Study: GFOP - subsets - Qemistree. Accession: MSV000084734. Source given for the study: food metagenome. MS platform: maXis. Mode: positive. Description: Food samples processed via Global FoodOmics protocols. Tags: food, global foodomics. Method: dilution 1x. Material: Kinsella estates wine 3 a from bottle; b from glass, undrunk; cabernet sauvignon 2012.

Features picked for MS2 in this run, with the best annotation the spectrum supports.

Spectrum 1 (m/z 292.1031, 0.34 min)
{"peaks": {"112.076": [128, "C6H10NO+"], "116.071": [113, "C5H10NO2+"], "128.071": [110, "C6H10NO2+"], "142.087": [140, "C7H12NO2+"], "194.082": [127, "C10H12NO3+"], "210.077": [152, "C10H12NO4+"], "228.087": [370, "C10H14NO5+"], "246.098": [604, "C10H16NO6+"], "256.082": [999, "C11H14NO6+"], "274.092": [243, "C11H16NO7+"]}}
Result: Ion formula C11H18NO8+; adduct and structure open. Class: Carboxylic acids and derivatives. (p = 1.00)

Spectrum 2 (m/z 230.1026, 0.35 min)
{"peaks": {"70.067": 192, "116.071": [999, "C5H10NO2+"], "117.074": 61, "126.093": 35, "142.086": [113, "C7H12NO2+"], "168.102": [41, "C9H14NO2+"], "184.096": [162, "C9H14NO3+"], "202.108": [47, "C9H16NO4+"], "212.092": [72, "C10H14NO4+"], "230.102": [40, "C10H16NO5+ (precursor)"]}}
Result: Ion formula C10H16NO5+; adduct and structure open. Class: Carboxylic acids and derivatives. (p = 0.99)

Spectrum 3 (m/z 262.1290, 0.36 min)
{"peaks": {"100.076": [190, "C5H10NO+"], "112.076": [283, "C6H10NO+"], "116.071": [382, "C5H10NO2+"], "128.071": [553, "C6H10NO2+"], "140.071": [327, "C7H10NO2+"], "186.076": [159, "C8H12NO4+"], "198.113": [999, "C10H16NO3+"], "216.123": [558, "C10H18NO4+"], "226.107": [745, "C11H16NO4+"], "244.117": 705}}
Result: Ion formula C11H20NO6+; adduct and structure open. Class: Carboxylic acids and derivatives. (p = 0.99)

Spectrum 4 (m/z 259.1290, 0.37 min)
{"peaks": {"84.082": [999, "C5H10N+"], "130.050": [311, "C5H8NO3+"], "144.101": [328, "C7H14NO2+"], "170.082": [275, "C8H12NO3+"], "195.113": [657, "C10H15N2O2+"], "198.112": [332, "C10H16NO3+"], "213.123": [517, "C10H17N2O3+"], "216.122": 314, "226.108": 307, "244.118": 314}}
Result: C11H19N2O5+; most likely C11H18N2O5 as [M+H]+. No structure assigned. Class: Carboxylic acids and derivatives. (p = 0.96).
Structure candidates for C11H18N2O5 [M+H]+, most likely first: gamma-L-Glutamyl-L-pipecolic acid, NC(CCC(=O)N1CCCCC1C(=O)O)C(=O)O, p=9%; Pyrosaccharopine, NC(CCCCN1C(=O)CCC1C(=O)O)C(=O)O, p=5%; other, p=86%

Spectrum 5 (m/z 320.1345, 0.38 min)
{"peaks": {"116.071": [246, "C5H10NO2+"], "128.071": [122, "C6H10NO2+"], "228.088": [119, "C10H14NO5+"], "238.108": [167, "C12H16NO4+"], "246.097": [134, "C10H16NO6+"], "256.082": [113, "C11H14NO6+"], "256.117": 155, "274.129": [239, "C12H20NO6+"], "284.113": [999, "C13H18NO6+"], "302.124": [150, "C13H20NO7+"]}}
Result: Ion formula C13H22NO8+; adduct and structure open. Class: Carboxylic acids and derivatives. (p = 1.00)

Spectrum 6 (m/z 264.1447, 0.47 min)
{"peaks": {"116.071": [139, "C5H10NO2+"], "120.081": [293, "C8H10N+"], "128.072": [156, "C6H10NO2+"], "131.057": 284, "156.047": 140, "182.119": [296, "C10H16NO2+"], "198.113": [155, "C10H16NO3+"], "200.128": [999, "C10H18NO3+"], "228.124": [290, "C11H18NO4+"], "246.134": [141, "C11H20NO5+"]}}
Result: C11H22NO6+; most likely C11H21NO6 as [M+H]+. No structure assigned. (p = 0.95).
Structure candidates for C11H21NO6 [M+H]+, most likely first: CC(C)CC(NCC(=O)C(O)C(O)CO)C(=O)O, p=7%; CC(C)CC(NC(C=O)C(O)C(O)CO)C(=O)O (in silico), p=5%; other, p=88%

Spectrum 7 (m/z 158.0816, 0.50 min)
{"peaks": {"70.067": 64, "84.045": [999, "C4H6NO+"], "84.082": [49, "C5H10N+"], "85.049": 54, "93.020": 54, "112.076": [782, "C6H10NO+"], "113.081": 80, "130.050": [42, "C5H8NO3+"], "130.085": 55, "158.082": [515, "C7H12NO3+ (precursor)"]}}
Result: Ion formula C7H12NO3+; adduct and structure open. (p = 1.00).
Structure candidates for C7H11NO3 [M+H]+, most likely first: 1-ethyl-5-oxopyrrolidine-2-carboxylic acid, CCN1C(=O)CCC1C(=O)O, p=13%; other, p=87%

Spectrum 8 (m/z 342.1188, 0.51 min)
{"peaks": {"120.081": [999, "C8H10N+"], "130.065": [401, "C9H8N+"], "132.082": 168, "166.087": [417, "C9H12NO2+"], "171.080": [206, "C12H11O+"], "198.092": [446, "C13H12NO+"], "244.097": [373, "C14H14NO3+"], "278.103": [875, "C14H16NO5+"], "306.097": [552, "C15H16NO6+"], "324.107": 210}}
Result: C15H20NO8+; most likely C15H19NO8 as [M+H]+. No structure assigned. Class: Carboxylic acids and derivatives. (p = 0.98).
Structure candidates for C15H19NO8 [M+H]+, most likely first: O=C(O)C(Cc1ccccc1)NCC(=O)C(O)C(O)C(O)C(=O)O, p=13%; O=C(O)C(Cc1ccccc1)NC(=O)C1OC(O)C(O)C(O)C1O (in silico), p=11%; other, p=76%

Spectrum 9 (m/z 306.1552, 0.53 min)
{"peaks": {"139.039": [134, "C7H7O3+"], "144.103": [274, "C7H14NO2+"], "156.103": [323, "C8H14NO2+"], "196.098": [141, "C10H14NO3+"], "214.108": [471, "C10H16NO4+"], "226.109": 133, "242.102": [165, "C11H16NO5+"], "270.134": [999, "C13H20NO5+"], "271.137": 155, "288.144": [414, "C13H22NO6+"]}}
Result: C13H24NO7+; most likely C13H23NO7 as [M+H]+. No structure assigned. Class: Carboxylic acids and derivatives. (p = 0.96).
Structure candidates for C13H23NO7 [M+H]+, most likely first: CCOC(=O)C1CCCN1CC(=O)C(O)C(O)C(O)CO (in silico), p=15%; CCOC(=O)C1CCCN1CC1(O)OC(CO)C(O)C1O (in silico), p=3%; CCOC(=O)C1CCCN1CC1(O)OCC(O)C(O)C1O (in silico), p=3%; other, p=79%

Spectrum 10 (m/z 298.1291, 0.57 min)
{"peaks": {"120.081": [661, "C8H10N+"], "130.066": [170, "C9H8N+"], "131.056": 438, "132.081": [419, "C9H10N+"], "144.081": [226, "C10H10N+"], "156.080": 205, "162.092": [221, "C10H12NO+"], "216.102": [245, "C13H14NO2+"], "234.113": [999, "C13H16NO3+"], "262.106": 377}}
Result: C14H20NO6+; most likely C14H19NO6 as [M+H]+. No structure assigned. Class: Carboxylic acids and derivatives. (p = 0.96).
Structure candidates for C14H19NO6 [M+H]+, most likely first: O=C(O)C(Cc1ccccc1)NCC1(O)OCC(O)C1O, p=28%; O=CC(NC(Cc1ccccc1)C(=O)O)C(O)C(O)CO (in silico), p=5%; O=C(O)C(Cc1ccccc1)N=CC(O)C(O)C(O)CO (in silico), p=3%; other, p=64%

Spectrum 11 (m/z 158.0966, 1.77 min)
{"peaks": {"93.021": 54, "115.056": 123, "116.062": 71, "117.057": [105, "C8H7N+•"], "130.066": [92, "C9H8N+"], "142.065": [130, "C10H8N+"], "143.074": [999, "C10H9N+•"], "144.076": 121, "146.999": 51, "158.097": [190, "C11H12N+ (precursor)"]}}
Result: Ion formula C11H12N+; adduct and structure open. May be an in-source fragment. (p = 0.97)

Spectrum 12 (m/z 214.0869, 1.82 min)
{"peaks": {"130.066": 59, "134.025": [62, "C7H4NO2+"], "140.049": [119, "C10H6N+"], "144.083": 60, "154.065": [253, "C11H8N+"], "167.023": 54, "167.073": [306, "C12H9N+•"], "168.082": [999, "C12H10N+"], "169.085": 166, "172.077": [53, "C11H10NO+"]}}
Result: C13H12NO2+; most likely C13H11NO2 as [M+H]+. No structure assigned. (p = 0.94).
Structure candidates for C13H11NO2 [M+H]+, most likely first: 5-(1H-indol-3-yl)penta-2,4-dienoic acid, O=C(O)C=CC=Cc1c[nH]c2ccccc12, p=7%; 2-(3H-pyrrolo[1,2-a]indol-3-yl)acetic acid, O=C(O)CC1C=Cn2c1cc1ccccc12, p=5%; other, p=88%

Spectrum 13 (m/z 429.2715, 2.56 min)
{"peaks": {"86.097": [174, "C5H12N+"], "123.045": [48, "C7H7O2+"], "147.044": [56, "C9H7O2+"], "153.055": [46, "C8H9O3+"], "165.055": [149, "C9H9O3+"], "199.179": 120, "203.104": [999, "C8H15N2O4+"], "204.104": 68, "209.057": [45, "C9H9N2O4+"], "317.103": 210}}
Result: C20H37N4O6+; most likely C20H36N4O6 as [M+H]+. No structure assigned. Class: Polypeptides. (p = 0.97)

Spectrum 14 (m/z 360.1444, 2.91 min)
{"peaks": {"123.044": [204, "C7H7O2+"], "147.046": 112, "163.076": [198, "C10H11O2+"], "165.055": [71, "C9H9O3+"], "179.069": 70, "190.085": 205, "191.071": [968, "C11H11O3+"], "192.073": 109, "208.097": [999, "C11H14NO3+"], "360.145": [87, "C19H22NO6+ (precursor)"]}}
Result: C19H22NO6+; most likely C19H21NO6 as [M+H]+. No structure assigned. Class: Flavonoids. (p = 0.97).
Structure candidates for C19H21NO6 [M+H]+, most likely first: Oc1ccc(C2Oc3cc(O)c(C4CCCN4)c(O)c3CC2O)cc1O (in silico), p=12%; Oc1ccc(C2Oc3c(c(O)cc(O)c3C3CCCN3)CC2O)cc1O (in silico), p=3%; other, p=85%

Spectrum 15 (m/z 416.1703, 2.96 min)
{"peaks": {"123.043": [197, "C7H7O2+"], "126.092": [406, "C7H12NO+"], "147.046": 171, "163.075": [387, "C10H11O2+"], "165.054": [123, "C9H9O3+"], "191.071": [999, "C11H11O3+"], "246.113": [306, "C14H16NO3+"], "264.124": [894, "C14H18NO4+"], "265.126": 185, "416.168": [221, "C22H26NO7+ (precursor)"]}}
Result: C22H26NO7+; most likely C22H25NO7 as [M+H]+. No structure assigned. (p = 0.93)

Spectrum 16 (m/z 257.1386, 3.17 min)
{"peaks": {"103.053": 31, "105.070": [193, "C8H9+"], "122.037": 82, "133.065": [310, "C9H9O+"], "137.060": [999, "C8H9O2+"], "147.045": 52, "154.085": 33, "163.075": [56, "C10H11O2+"], "165.092": [84, "C10H13O2+"], "175.075": [43, "C11H11O2+"]}}
Result: C13H21O5+; most likely C13H20O5 as [M+H]+. No structure assigned. (p = 0.97).
Structure candidates for C13H20O5 [M+H]+, most likely first: 2-[4-(3-Hydroxypropyl)-2-methoxyphenoxy]-1,3-propanediol, COc1cc(CCCO)ccc1OC(CO)CO, p=50%; other, p=50%

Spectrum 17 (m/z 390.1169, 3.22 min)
{"peaks": {"95.086": [155, "C7H11+"], "123.078": [92, "C6H12NaO+"], "149.096": [154, "C10H13O+"], "182.057": [119, "C10H9NNaO+"], "189.128": [62, "C13H17O+"], "207.141": 110, "208.142": 66, "228.063": [999, "C11H11NNaO3+"], "229.066": 78, "390.117": [928, "C17H21NNaO8+ (precursor)"]}}
Result: C17H21NNaO8+; most likely C17H21NO8 as [M+Na]+. No structure assigned. (p = 0.94)

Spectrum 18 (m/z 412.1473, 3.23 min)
{"peaks": {"136.062": [132, "C5H6N5+"], "188.057": [272, "C8H6N5O+"], "189.059": 35, "192.052": [106, "C7H6N5O2+"], "234.063": [140, "C9H8N5O3+"], "234.099": [126, "C10H12N5O2+"], "252.075": 35, "280.103": [999, "C10H18NO8+"], "281.106": 133, "412.147": [44, "C16H22N5O8+ (precursor)"]}}
Result: C16H22N5O8+; most likely C16H21N5O8 as [M+H]+. No structure assigned. Class: Purine nucleosides. (p = 0.99).
Structure candidates for C16H21N5O8 [M+H]+, most likely first: CCOC(=O)CC(Nc1ncnc2c1ncn2C1OC(CO)C(O)C1O)C(=O)O (in silico), p=17%; CCOC(=O)C(CC(=O)O)Nc1ncnc2c1ncn2C1OC(CO)C(O)C1O (in silico), p=5%; other, p=78%

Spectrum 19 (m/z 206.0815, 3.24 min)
{"peaks": {"115.055": [160, "C9H7+"], "117.058": [142, "C8H7N+•"], "118.065": [605, "C8H8N+ (*c1c[nH]c2ccccc12)"], "130.065": [999, "C9H8N+ indolylmethyl (quinolinium)"], "131.071": 158, "132.081": [170, "C9H10N+ (*Cc1c[nH]c2ccccc12)"], "142.064": [154, "C10H8N+"], "143.073": [198, "C10H9N+•"], "146.059": [199, "C9H8NO+"], "170.060": [257, "C11H8NO+"]}}
Result: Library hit: Indolelactic acid; C11H11NO3; [M+H]+; c1cccc2c(CC(O)C(=O)O)c[nH]c12. A positional isomer or stereoisomer could give the same spectrum. Belongs to Organoheterocyclic compounds / Indoles and derivatives.

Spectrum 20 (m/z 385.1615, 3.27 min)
{"peaks": {"118.066": [184, "C8H8N+"], "130.065": [298, "C9H8N+"], "144.081": [89, "C10H10N+"], "146.060": [311, "C9H8NO+"], "160.076": [663, "C10H10NO+"], "170.060": [117, "C11H8NO+"], "188.070": [659, "C11H10NO2+"], "189.073": 84, "206.082": [999, "C11H12NO3+"], "207.084": 99}}
Result: C17H25N2O8+; most likely C17H21NO8 as [M+NH4]+. No structure assigned. Class: Indoles and derivatives. (p = 0.95).
Structure candidates for C17H21NO8 [M+NH4]+, most likely first: O=C(O)C(Cc1c[nH]c2ccccc12)OC1OC(CO)C(O)C(O)C1O (in silico), p=12%; other, p=88%

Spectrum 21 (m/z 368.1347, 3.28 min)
{"peaks": {"118.066": [288, "C8H8N+"], "130.065": [473, "C9H8N+"], "144.080": [213, "C10H10N+"], "146.061": [363, "C9H8NO+"], "160.077": [724, "C10H10NO+"], "170.060": [234, "C11H8NO+"], "172.077": [286, "C11H10NO+"], "188.071": [754, "C11H10NO2+"], "206.082": [999, "C11H12NO3+"], "248.092": [185, "C13H14NO4+"]}}
Result: C17H22NO8+; most likely C17H21NO8 as [M+H]+. No structure assigned. (p = 1.00).
Structure candidates for C17H21NO8 [M+H]+, most likely first: O=C(O)C(O)Cc1cn(C2OC(CO)C(O)C(O)C2O)c2ccccc12 (in silico), p=17%; other, p=83%

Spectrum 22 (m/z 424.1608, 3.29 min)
{"peaks": {"128.071": [100, "C6H10NO2+"], "147.044": [999, "C9H7O2+"], "148.048": 92, "178.087": [178, "C10H12NO2+"], "224.092": [316, "C11H14NO4+"], "242.102": [144, "C11H16NO5+"], "260.114": [115, "C11H18NO6+"], "360.144": [122, "C19H22NO6+"], "388.140": [193, "C20H22NO7+"], "406.151": [92, "C20H24NO8+"]}}
Result: C20H26NO9+; most likely C20H25NO9 as [M+H]+. No structure assigned. (p = 0.99).
Structure candidates for C20H25NO9 [M+H]+, most likely first: O=C(C=Cc1ccc(O)cc1)OCC1OC(O)(CN2CCCC2C(=O)O)C(O)C1O (in silico), p=10%; O=C(C=Cc1ccc(O)cc1)OC1COC(O)(CN2CCCC2C(=O)O)C(O)C1O (in silico), p=4%; other, p=86%

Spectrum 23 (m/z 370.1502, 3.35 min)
{"peaks": {"120.082": [566, "C8H10N+"], "130.064": [492, "C9H8N+"], "144.081": [259, "C10H10N+"], "162.090": 248, "198.092": [655, "C13H12NO+"], "272.130": [559, "C16H18NO3+"], "278.103": [914, "C14H16NO5+"], "296.112": 310, "334.129": [999, "C17H20NO6+"], "352.140": [338, "C17H22NO7+"]}}
Result: C17H24NO8+; most likely C17H23NO8 as [M+H]+. No structure assigned. Class: Carboxylic acids and derivatives. (p = 0.98).
Structure candidates for C17H23NO8 [M+H]+, most likely first: CCOC(=O)C(Cc1ccccc1)NC(=O)C1OC(O)C(O)C(O)C1O (in silico), p=18%; other, p=82%

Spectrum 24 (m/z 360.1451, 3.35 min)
{"peaks": {"123.044": [152, "C7H7O2+"], "163.075": [130, "C10H11O2+"], "173.063": 73, "179.069": 87, "190.087": [143, "C11H12NO2+"], "191.071": [781, "C11H11O3+"], "192.073": 123, "208.098": [999, "C11H14NO3+"], "209.100": 104, "360.145": [58, "C19H22NO6+ (precursor)"]}}
Result: C19H22NO6+; most likely C19H21NO6 as [M+H]+. No structure assigned. Class: Flavonoids. (p = 0.95).
Structure candidates for C19H21NO6 [M+H]+, most likely first: Oc1ccc(C2Oc3cc(O)c(C4CCCN4)c(O)c3CC2O)cc1O (in silico), p=12%; Oc1ccc(C2Oc3c(c(O)cc(O)c3C3CCCN3)CC2O)cc1O (in silico), p=3%; other, p=85%

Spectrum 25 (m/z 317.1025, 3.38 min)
{"peaks": {"105.033": 62, "119.049": [52, "C8H7O+"], "123.045": [348, "C7H7O2+"], "147.044": [210, "C9H7O2+"], "149.060": [185, "C9H9O2+"], "153.053": 71, "161.059": [66, "C10H9O2+"], "165.055": [999, "C9H9O3+"], "166.059": 84, "207.065": [122, "C11H11O4+"]}}
Result: Level 3: related to the [M+H]+ ion of 3`,4,4`,5,7-Pentahydroxyflavan, Oc1cc(O)c2c(c1)OC(c1ccc(O)c(O)c1)CC2O, with +C2H2 (+26.0157 Da). So [M+H]+ of C17H16O6. Treat the relationship as a lead only.

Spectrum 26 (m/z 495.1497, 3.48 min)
{"peaks": {"179.071": 37, "207.066": [999, "C11H11O4+"], "208.069": 123, "213.124": 47, "315.087": [129, "C17H15O6+"], "316.087": 26, "331.081": [835, "C17H15O7+"], "332.085": 145, "333.096": [222, "C17H17O7+"], "334.101": 49}}
Result: C23H27O12+; most likely C23H26O12 as [M+H]+. No structure assigned. (p = 0.94).
Structure candidates for C23H26O12 [M+H]+, most likely first: Peruvianoside II, COc1cc(C2CC(=O)c3c(cc(O)cc3OC3OC(CO)C(O)C(O)C3O)O2)cc(OC)c1O, p=7%; COc1cc(C2CC(=O)c3c(O)cc(OC4OC(CO)C(O)C(O)C4O)cc3O2)cc(OC)c1O, p=5%; other, p=88%

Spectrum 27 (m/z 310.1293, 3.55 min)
{"peaks": {"116.071": [293, "C5H10NO2+"], "135.046": 92, "136.076": [461, "C8H10NO+"], "151.075": [132, "C9H11O2+"], "153.056": 82, "177.055": [282, "C10H9O3+"], "178.057": 73, "195.066": [999, "C10H11O4+"], "196.067": 94, "210.112": 74}}
Result: C15H20NO6+; most likely C15H19NO6 as [M+H]+. No structure assigned. (p = 0.95)

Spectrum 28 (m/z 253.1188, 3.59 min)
{"peaks": {"147.092": [889, "C9H11N2+"], "148.097": 130, "161.108": [950, "C10H13N2+"], "162.113": 157, "165.103": [139, "C9H13N2O+"], "175.087": [151, "C10H11N2O+"], "189.103": [130, "C11H13N2O+"], "207.113": [706, "C11H15N2O2+"], "217.098": [148, "C12H13N2O2+"], "235.108": [999, "C12H15N2O3+"]}}
Result: C12H17N2O4+; most likely C12H16N2O4 as [M+H]+. No structure assigned. Class: Diazines. (p = 1.00).
Structure candidates for C12H16N2O4 [M+H]+, most likely first: 3-ethyl-2,5-pyrazinedipropanoic acid, CCc1nc(CCC(=O)O)cnc1CCC(=O)O, p=43%; Cc1nc(CCC(=O)O)c(C)nc1CCC(=O)O, p=11%; O=C(O)CCCc1cnc(CCCC(=O)O)cn1 (in silico), p=3%; other, p=43%

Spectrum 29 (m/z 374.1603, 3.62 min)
{"peaks": {"123.045": [378, "C7H7O2+"], "150.092": [518, "C9H12NO+"], "175.075": [213, "C11H11O2+"], "177.092": [281, "C11H13O2+"], "204.102": [511, "C12H14NO2+"], "217.086": [116, "C13H13O3+"], "222.112": [999, "C12H16NO3+"], "234.113": [106, "C13H16NO3+"], "356.149": [159, "C20H22NO5+"], "374.162": [122, "C20H24NO6+ (precursor)"]}}
Result: C20H24NO6+; most likely C20H23NO6 as [M+H]+. No structure assigned. (p = 0.97).
Structure candidates for C20H23NO6 [M+H]+, most likely first: Oc1ccc(C2Oc3cc(O)c(C4CCCCN4)c(O)c3CC2O)cc1O (in silico), p=8%; Oc1ccc(C2Oc3c(c(O)cc(O)c3C3CCCCN3)CC2O)cc1O (in silico), p=4%; other, p=88%

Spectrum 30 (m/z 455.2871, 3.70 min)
{"peaks": {"70.067": 149, "86.096": [142, "C5H12N+"], "183.149": [206, "C10H19N2O+"], "211.144": [180, "C11H19N2O2+"], "231.135": [511, "C10H19N2O4+"], "245.150": [999, "C11H21N2O4+"], "246.155": 175, "342.202": 613, "343.208": 105, "452.253": 123}}
Result: C22H39N4O6+; most likely C22H38N4O6 as [M+H]+. No structure assigned. (p = 0.98)

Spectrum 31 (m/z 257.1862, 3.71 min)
{"peaks": {"70.066": 171, "86.098": 163, "144.102": [999, "C7H14NO2+"], "145.106": 87, "160.134": 30}}
Result: C13H25N2O3+; most likely C13H24N2O3 as [M+H]+. No structure assigned. Class: Carboxylic acids and derivatives. (p = 0.99).
Structure candidates for C13H24N2O3 [M+H]+, most likely first: CCOC(=O)C1CCCN1C(=O)C(N)C(C)CC, p=8%; CCOC(=O)C1CCCN1C(=O)C(N)CC(C)C (in silico), p=7%; other, p=85%

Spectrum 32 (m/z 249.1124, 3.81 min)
{"peaks": {"129.071": [885, "C10H9+"], "141.071": [498, "C11H9+"], "144.057": [539, "C10H8O+•"], "157.065": [578, "C11H9O+"], "159.081": [999, "C11H11O+"], "170.073": [519, "C12H10O+•"], "187.075": [493, "C12H11O2+"], "203.069": 486, "204.078": [561, "C12H12O3+•"], "249.113": [451, "C14H17O4+ (precursor)"]}}
Result: Ion formula C14H17O4+; adduct and structure open. (p = 1.00)

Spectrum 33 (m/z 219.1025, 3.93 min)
{"peaks": {"128.063": [262, "C10H8+•"], "129.070": [660, "C10H9+"], "131.049": [234, "C9H7O+"], "131.087": 344, "141.070": [636, "C11H9+"], "145.065": [300, "C10H9O+"], "157.064": [347, "C11H9O+"], "158.073": [522, "C11H10O+•"], "174.067": [999, "C11H10O2+•"], "189.092": [318, "C12H13O2+"]}}
Result: Ion formula C13H15O3+; adduct and structure open. (p = 1.00)

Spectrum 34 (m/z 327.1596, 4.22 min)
{"peaks": {"103.055": [68, "C8H7+"], "123.043": 57, "131.049": [169, "C9H7O+"], "133.065": [206, "C9H9O+"], "135.080": [62, "C9H11O+"], "137.060": [999, "C8H9O2+"], "145.064": 73, "151.077": 111, "163.076": [379, "C10H11O2+"], "189.092": [61, "C12H13O2+"]}}
Result: Ion formula C20H23O4+; adduct and structure open. (p = 1.00).
Structure candidates, most likely first: Secoisolariciresinol, COc1cc(CC(CO)C(CO)Cc2ccc(O)c(OC)c2)ccc1O as [M+H-2H2O]+, p=30%; COc1ccc2c(c1)CC(C1COc3ccc(OC)cc3C1)CO2 as [M+H]+, p=3%; other, p=67%

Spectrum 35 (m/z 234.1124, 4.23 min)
{"peaks": {"117.059": 155, "118.065": [999, "C8H8N+"], "130.066": [565, "C9H8N+"], "131.073": [144, "C9H9N+•"], "132.080": 786, "143.071": [302, "C7H11O3+"], "144.078": 135, "160.076": [625, "C10H10NO+"], "170.061": 250, "216.102": [188, "C13H14NO2+"]}}
Result: C13H16NO3+; most likely C13H15NO3 as [M+H]+. No structure assigned. (p = 1.00).
Structure candidates for C13H15NO3 [M+H]+, most likely first: ethyl 2-hydroxy-3-(1H-indol-2-yl)propanoate, CCOC(=O)C(O)Cc1cc2ccccc2[nH]1, p=17%; ethyl 2-hydroxy-3-(1H-indol-3-yl)propanoate, CCOC(=O)C(O)Cc1c[nH]c2ccccc12 (in silico), p=12%; other, p=71%

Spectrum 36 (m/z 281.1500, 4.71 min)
{"peaks": {"147.092": [704, "C9H11N2+"], "161.108": [727, "C10H13N2+"], "162.112": 123, "165.103": [119, "C9H13N2O+"], "175.087": [241, "C10H11N2O+"], "189.102": [233, "C11H13N2O+"], "207.113": [621, "C11H15N2O2+"], "217.098": [247, "C12H13N2O2+"], "235.108": [999, "C12H15N2O3+"], "263.139": [594, "C14H19N2O3+"]}}
Result: C14H21N2O4+; most likely C14H20N2O4 as [M+H]+. No structure assigned. (p = 0.99)

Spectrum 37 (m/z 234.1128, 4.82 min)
{"peaks": {"118.065": [999, "C8H8N+"], "130.065": [404, "C9H8N+"], "131.072": [148, "C9H9N+•"], "132.081": [558, "C9H10N+"], "142.065": [130, "C10H8N+"], "143.073": [271, "C10H9N+•"], "144.079": 135, "146.062": 126, "160.076": [442, "C10H10NO+"], "170.060": [306, "C11H8NO+"]}}
Result: C13H16NO3+; most likely C13H15NO3 as [M+H]+. No structure assigned. Class: Indoles and derivatives. (p = 1.00).
Structure candidates for C13H15NO3 [M+H]+, most likely first: ethyl 2-hydroxy-3-(1H-indol-2-yl)propanoate, CCOC(=O)C(O)Cc1cc2ccccc2[nH]1, p=17%; ethyl 2-hydroxy-3-(1H-indol-3-yl)propanoate, CCOC(=O)C(O)Cc1c[nH]c2ccccc12 (in silico), p=12%; other, p=71%

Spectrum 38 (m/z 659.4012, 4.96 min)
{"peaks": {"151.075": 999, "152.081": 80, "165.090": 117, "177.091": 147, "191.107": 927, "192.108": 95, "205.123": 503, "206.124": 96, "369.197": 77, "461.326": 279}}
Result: Unknown.
